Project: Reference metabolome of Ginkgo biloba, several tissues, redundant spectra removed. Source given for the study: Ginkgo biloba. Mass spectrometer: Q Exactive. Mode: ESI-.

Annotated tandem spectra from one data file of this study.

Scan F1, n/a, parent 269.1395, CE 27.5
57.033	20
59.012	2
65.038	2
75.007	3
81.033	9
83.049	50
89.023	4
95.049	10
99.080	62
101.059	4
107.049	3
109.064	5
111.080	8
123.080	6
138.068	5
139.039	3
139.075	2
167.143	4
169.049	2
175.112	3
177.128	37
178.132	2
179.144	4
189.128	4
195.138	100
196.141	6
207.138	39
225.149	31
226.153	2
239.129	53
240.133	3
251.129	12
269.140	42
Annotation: Ion formula C14H21O5-; adduct and structure open.
Annotated peaks: 189.128: C13H17O- (CH4O4 lost); 195.138: C12H19O2- (C2H2O3 lost); 207.138: C13H19O2- (CH2O3 lost); 225.149: C13H21O3- (CO2 lost); 239.129: C13H19O4- (CH2O lost); 251.129: C14H19O4- (H2O lost); 269.140: C14H21O5- precursor

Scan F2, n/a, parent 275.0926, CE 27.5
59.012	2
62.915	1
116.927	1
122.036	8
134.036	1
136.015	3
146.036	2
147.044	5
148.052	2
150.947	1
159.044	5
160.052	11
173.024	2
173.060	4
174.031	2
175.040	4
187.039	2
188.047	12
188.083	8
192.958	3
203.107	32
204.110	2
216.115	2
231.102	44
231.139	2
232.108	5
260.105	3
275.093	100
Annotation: Ion formula C15H15O5-; adduct and structure open.
Annotated peaks: 175.040: C10H7O3-; 187.039: C11H7O3- (C4H8O2 lost); 188.047: C11H8O3-•; 203.107: C13H15O2- (C2O3 lost); 231.102: C14H15O3- (CO2 lost); 275.093: C15H15O5- precursor

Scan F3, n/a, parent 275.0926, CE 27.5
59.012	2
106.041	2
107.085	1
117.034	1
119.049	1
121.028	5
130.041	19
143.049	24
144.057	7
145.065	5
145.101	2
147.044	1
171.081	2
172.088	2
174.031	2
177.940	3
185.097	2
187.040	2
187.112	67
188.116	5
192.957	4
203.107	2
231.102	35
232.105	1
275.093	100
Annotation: Ion formula C15H15O5-; adduct and structure open.
Annotated peaks: 187.112: C13H15O- (C2O4 lost); 231.102: C14H15O3- (CO2 lost); 275.093: C15H15O5- precursor

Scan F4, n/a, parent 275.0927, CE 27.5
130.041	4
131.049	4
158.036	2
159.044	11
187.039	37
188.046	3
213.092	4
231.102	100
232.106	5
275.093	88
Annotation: Ion formula C15H15O5-; adduct and structure open.
Annotated peaks: 187.039: C11H7O3- (C4H8O2 lost); 231.102: C14H15O3- (CO2 lost); 275.093: C15H15O5- precursor

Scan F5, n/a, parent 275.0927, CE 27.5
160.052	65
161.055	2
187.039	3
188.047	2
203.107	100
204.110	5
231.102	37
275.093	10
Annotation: Ion formula C15H15O5-; adduct and structure open.
Annotated peaks: 203.107: C13H15O2- (C2O3 lost); 231.102: C14H15O3- (CO2 lost); 275.093: C15H15O5- precursor

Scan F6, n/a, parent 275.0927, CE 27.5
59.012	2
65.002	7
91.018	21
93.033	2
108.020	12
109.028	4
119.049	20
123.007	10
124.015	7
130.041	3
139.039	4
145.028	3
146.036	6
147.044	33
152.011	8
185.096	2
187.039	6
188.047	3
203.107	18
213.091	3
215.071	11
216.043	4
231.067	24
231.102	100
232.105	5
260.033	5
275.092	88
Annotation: Ion formula C15H15O5-; adduct and structure open.
Annotated peaks: 187.039: C11H7O3- (C4H8O2 lost); 203.107: C13H15O2- (C2O3 lost); 215.071: C13H11O3- (C2H4O2 lost); 231.067: C13H11O4- (C2H4O lost); 231.102: C14H15O3- (CO2 lost); 275.092: C15H15O5- precursor

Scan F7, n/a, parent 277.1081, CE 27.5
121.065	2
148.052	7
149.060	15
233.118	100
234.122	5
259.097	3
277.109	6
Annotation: Ion formula C15H17O5-; adduct and structure open.
Annotated peaks: 233.118: C14H17O3- (CO2 lost); 277.109: C15H17O5- precursor

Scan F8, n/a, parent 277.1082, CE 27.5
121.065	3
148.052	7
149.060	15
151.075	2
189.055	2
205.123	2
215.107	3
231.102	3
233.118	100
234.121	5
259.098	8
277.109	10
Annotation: Ion formula C15H17O5-; adduct and structure open.
Annotated peaks: 233.118: C14H17O3- (CO2 lost); 259.098: C15H15O4- (H2O lost); 277.109: C15H17O5- precursor

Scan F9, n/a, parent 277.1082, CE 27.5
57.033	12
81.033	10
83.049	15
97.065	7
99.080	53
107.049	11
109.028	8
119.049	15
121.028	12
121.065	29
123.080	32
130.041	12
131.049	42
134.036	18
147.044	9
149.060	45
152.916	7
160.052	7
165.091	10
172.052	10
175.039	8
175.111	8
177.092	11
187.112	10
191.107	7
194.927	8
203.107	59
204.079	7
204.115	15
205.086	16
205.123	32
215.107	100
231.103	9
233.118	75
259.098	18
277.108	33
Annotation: Ion formula C15H17O5-; adduct and structure open.
Annotated peaks: 165.091: C10H13O2-; 175.039: C10H7O3-; 177.092: C11H13O2-; 191.107: C12H15O2- (C3H2O3 lost); 203.107: C13H15O2- (C2H2O3 lost); 204.115: C13H16O2-•; 205.086: C12H13O3- (C3H4O2 lost); 205.123: C13H17O2- (C2O3 lost); 215.107: C14H15O2- (CH2O3 lost); 231.103: C14H15O3- (CH2O2 lost); 233.118: C14H17O3- (CO2 lost); 259.098: C15H15O4- (H2O lost); 277.108: C15H17O5- precursor

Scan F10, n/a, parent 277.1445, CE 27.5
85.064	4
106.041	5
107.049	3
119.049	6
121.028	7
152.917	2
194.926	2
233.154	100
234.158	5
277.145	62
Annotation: Ion formula C16H21O4-; adduct and structure open.
Annotated peaks: 233.154: C15H21O2- (CO2 lost); 277.145: C16H21O4- precursor

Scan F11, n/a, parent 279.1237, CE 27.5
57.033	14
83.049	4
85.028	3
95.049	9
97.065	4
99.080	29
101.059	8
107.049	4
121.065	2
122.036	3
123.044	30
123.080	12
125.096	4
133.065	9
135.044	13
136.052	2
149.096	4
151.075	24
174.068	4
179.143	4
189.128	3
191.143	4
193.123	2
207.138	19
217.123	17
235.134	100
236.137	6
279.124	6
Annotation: Ion formula C15H19O5-; adduct and structure open.
Annotated peaks: 207.138: C13H19O2- (C2O3 lost); 217.123: C14H17O2- (CH2O3 lost); 235.134: C14H19O3- (CO2 lost); 279.124: C15H19O5- precursor

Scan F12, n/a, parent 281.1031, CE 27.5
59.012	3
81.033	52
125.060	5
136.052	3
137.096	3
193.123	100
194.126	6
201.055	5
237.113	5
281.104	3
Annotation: Ion formula C14H17O6-; adduct and structure open.
Annotated peaks: 193.123: C12H17O2- (C2O4 lost); 201.055: C12H9O3- (C2H8O3 lost); 237.113: C13H17O4- (CO2 lost); 281.104: C14H17O6- precursor

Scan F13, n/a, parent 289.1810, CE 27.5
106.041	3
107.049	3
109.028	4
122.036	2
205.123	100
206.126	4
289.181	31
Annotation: Ion formula C18H25O3-; adduct and structure open.
Annotated peaks: 205.123: C13H17O2- (C5H8O lost); 289.181: C18H25O3- precursor

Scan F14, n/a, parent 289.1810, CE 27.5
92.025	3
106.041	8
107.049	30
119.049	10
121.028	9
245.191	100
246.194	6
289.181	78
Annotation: Ion formula C18H25O3-; adduct and structure open.
Annotated peaks: 245.191: C17H25O- (CO2 lost); 289.181: C18H25O3- precursor

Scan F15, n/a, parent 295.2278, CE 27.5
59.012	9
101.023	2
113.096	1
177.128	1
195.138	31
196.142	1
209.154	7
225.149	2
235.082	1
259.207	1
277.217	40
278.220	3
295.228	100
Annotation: Ion formula C18H31O3-; adduct and structure open. Likely class: Fatty Acyls.
Annotated peaks: 195.138: C12H19O2-; 209.154: C13H21O2- (C5H10O lost); 225.149: C13H21O3- (C5H10 lost); 277.217: C18H29O2- (H2O lost); 295.228: C18H31O3- precursor

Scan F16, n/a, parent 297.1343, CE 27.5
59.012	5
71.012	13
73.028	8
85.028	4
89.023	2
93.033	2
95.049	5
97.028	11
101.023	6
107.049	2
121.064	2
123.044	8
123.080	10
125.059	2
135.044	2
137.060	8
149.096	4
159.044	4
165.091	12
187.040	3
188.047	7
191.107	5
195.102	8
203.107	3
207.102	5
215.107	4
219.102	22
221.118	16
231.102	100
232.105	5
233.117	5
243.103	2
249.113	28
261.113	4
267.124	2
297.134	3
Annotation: Ion formula C15H21O6-; adduct and structure open.
Annotated peaks: 191.107: C12H15O2-; 195.102: C11H15O3-; 207.102: C12H15O3- (C3H6O3 lost); 219.102: C13H15O3- (C2H6O3 lost); 221.118: C13H17O3- (C2H4O3 lost); 231.102: C14H15O3- (CH6O3 lost); 249.113: C14H17O4- (CH4O2 lost); 297.134: C15H21O6- precursor

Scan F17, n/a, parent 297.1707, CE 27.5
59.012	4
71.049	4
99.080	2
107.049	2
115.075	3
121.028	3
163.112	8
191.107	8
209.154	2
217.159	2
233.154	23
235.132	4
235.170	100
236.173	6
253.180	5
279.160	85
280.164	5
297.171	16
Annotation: Ion C16H25O5-, likely [M-H]- of C16H26O5; structure open.
Annotated peaks: 191.107: C12H15O2-; 233.154: C15H21O2- (CH2O2 + H2O lost); 235.170: C15H23O2- (CH2O3 lost); 253.180: C15H25O3- (CO2 lost); 279.160: C16H23O4- (H2O lost); 297.171: C16H25O5- precursor

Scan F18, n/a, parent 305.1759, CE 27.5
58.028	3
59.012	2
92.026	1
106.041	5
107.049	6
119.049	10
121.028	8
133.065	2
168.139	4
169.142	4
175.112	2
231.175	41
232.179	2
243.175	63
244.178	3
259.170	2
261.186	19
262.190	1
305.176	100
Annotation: Ion C18H25O4-, likely [M-H]- of C18H26O4; structure open.
Annotated peaks: 231.175: C16H23O- (C2H2O3 lost); 243.175: C17H23O- (CH2O3 lost); 261.186: C17H25O2- (CO2 lost); 305.176: C18H25O4- precursor
